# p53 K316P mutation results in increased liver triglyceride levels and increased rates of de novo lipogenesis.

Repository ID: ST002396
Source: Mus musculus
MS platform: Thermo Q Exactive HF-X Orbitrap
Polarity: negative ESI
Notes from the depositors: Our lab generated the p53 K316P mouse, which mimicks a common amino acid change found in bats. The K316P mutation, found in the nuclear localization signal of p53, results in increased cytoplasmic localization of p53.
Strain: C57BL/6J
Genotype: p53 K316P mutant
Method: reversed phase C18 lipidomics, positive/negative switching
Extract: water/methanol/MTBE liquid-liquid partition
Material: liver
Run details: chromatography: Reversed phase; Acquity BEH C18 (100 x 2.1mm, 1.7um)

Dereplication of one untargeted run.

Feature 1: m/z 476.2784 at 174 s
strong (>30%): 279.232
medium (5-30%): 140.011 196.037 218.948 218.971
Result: Fragments are those of a lysophosphatidylethanolamine. Mass fits LPE 18:2, C23H44NO7P, as [M-H]-. Double-bond position and branching are not determined.
Peak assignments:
- 218.971: C6H4O7P-

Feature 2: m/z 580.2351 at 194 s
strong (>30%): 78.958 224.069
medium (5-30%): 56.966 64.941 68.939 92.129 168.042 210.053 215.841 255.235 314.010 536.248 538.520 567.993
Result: Not annotated.

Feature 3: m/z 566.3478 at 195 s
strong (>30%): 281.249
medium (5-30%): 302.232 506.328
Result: [M+HCOO]- of LPC 18:1, C26H52NO7P (rule-based lipid annotation). Double-bond position and branching are not determined.
Peak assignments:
- 281.249: C18H33O2-
- 506.328: C25H49NO7P-

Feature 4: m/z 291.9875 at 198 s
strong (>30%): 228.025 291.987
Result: No annotation.

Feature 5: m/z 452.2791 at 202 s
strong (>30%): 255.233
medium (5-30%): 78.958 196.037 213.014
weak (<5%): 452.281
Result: [M-H]- of LPE 16:0, C21H44NO7P (rule-based lipid annotation). The spectrum gives chain length, not branching or attachment site.
Peak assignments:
- 255.233: C16H31O2-
- 452.281: C21H43NO7P- (precursor)

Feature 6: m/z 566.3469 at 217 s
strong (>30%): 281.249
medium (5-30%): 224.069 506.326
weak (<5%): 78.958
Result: lysophosphatidylcholine; LPC 18:1; C26H52NO7P; [M+HCOO]-. The chain is known only by its carbons and double bonds.
Peak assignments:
- 224.069: C7H15NO5P-
- 281.249: C18H33O2-
- 506.326: C25H49NO7P-

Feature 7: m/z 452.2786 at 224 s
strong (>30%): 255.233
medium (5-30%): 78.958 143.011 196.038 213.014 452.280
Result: Lipid: LPE 16:0 (C21H44NO7P, [M-H]-). Branching and the place of the chain on the backbone are not determined.
Peak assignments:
- 255.233: C16H31O2-
- 452.280: C21H43NO7P- (precursor)

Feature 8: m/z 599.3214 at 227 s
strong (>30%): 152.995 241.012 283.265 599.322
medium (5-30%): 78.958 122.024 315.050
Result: [M-H]- of LPI 18:0, C27H53O12P (rule-based lipid annotation).
Peak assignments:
- 241.012: C6H10O8P-
- 283.265: C18H35O2-
- 315.050: C9H16O10P-
- 599.322: C27H52O12P- (precursor)

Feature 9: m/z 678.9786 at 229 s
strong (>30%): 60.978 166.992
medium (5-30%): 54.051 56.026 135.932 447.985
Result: Unknown.

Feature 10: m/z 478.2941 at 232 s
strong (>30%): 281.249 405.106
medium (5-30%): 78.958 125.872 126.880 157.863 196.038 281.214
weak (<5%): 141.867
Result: LPE 18:1, C23H46NO7P, [M-H]-; lysophosphatidylethanolamine by its class-specific fragments.
Peak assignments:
- 281.214: C17H29O3-
- 281.249: C18H33O2-

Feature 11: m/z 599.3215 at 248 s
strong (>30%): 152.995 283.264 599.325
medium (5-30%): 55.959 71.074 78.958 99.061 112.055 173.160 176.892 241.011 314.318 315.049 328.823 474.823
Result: lysophosphatidylinositol; LPI 18:0; C27H53O12P; [M-H]-.
Peak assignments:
- 315.049: C9H16O10P-
- 599.325: C27H52O12P- (precursor)

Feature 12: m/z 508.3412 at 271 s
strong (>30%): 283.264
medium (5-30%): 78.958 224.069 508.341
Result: C25H51NO7P-; most likely C25H52NO7P as [M-H]-. No structure assigned. Likely class: Glycerophospholipids. Confidence 0.99.
Ranked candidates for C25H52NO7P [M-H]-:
- CCCCCCCCCCCCCCCCCC(=O)OCC(O)COP(=O)(O)OCCN(C)C 47%
- none of these 53%
Peak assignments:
- 224.069: C7H15NO5P-
- 283.264: C18H35O2-
- 508.341: C25H51NO7P- (precursor)

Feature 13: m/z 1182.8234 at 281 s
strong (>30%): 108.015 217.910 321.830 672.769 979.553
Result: No annotation.

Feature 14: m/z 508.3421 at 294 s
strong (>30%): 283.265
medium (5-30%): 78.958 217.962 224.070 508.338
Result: C25H51NO7P-; most likely C25H52NO7P as [M-H]-. No structure assigned. Likely class: Glycerophospholipids. Confidence 0.99.
Ranked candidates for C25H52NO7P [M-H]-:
- CCCCCCCCCCCCCCCCCC(=O)OCC(O)COP(=O)(O)OCCN(C)C 47%
- none of these 53%
Peak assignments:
- 224.070: C7H15NO5P-
- 283.265: C18H35O2-
- 508.338: C25H51NO7P- (precursor)

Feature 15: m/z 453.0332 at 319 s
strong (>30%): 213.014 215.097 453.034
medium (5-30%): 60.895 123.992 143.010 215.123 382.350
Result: No annotation.

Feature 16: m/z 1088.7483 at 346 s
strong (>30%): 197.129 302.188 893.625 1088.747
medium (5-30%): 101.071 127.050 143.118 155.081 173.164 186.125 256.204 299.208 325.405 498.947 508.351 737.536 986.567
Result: Unknown.

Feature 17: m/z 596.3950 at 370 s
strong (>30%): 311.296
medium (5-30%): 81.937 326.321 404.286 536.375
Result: Fragments are those of a lysophosphatidylcholine. Mass fits LPC 20:0, C28H58NO7P, as [M+HCOO]-.
Peak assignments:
- 311.296: C20H39O2-
- 536.375: C27H55NO7P-

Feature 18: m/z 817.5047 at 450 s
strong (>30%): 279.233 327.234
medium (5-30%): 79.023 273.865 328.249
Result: Tentative composition C46H74O10P-.
Peak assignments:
- 279.233: C18H31O2-
- 327.234: C22H31O2-

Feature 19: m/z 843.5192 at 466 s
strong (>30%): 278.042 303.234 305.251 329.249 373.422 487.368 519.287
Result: C48H76O10P-; most likely C48H77O10P as [M-H]-. No structure assigned. Likely class: Glycerophospholipids. Confidence 0.90.
Peak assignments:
- 303.234: C20H31O2-
- 305.251: C20H33O2-
- 329.249: C22H33O2-

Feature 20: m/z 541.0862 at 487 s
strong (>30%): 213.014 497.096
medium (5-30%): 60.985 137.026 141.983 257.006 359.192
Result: No confident match or formula.
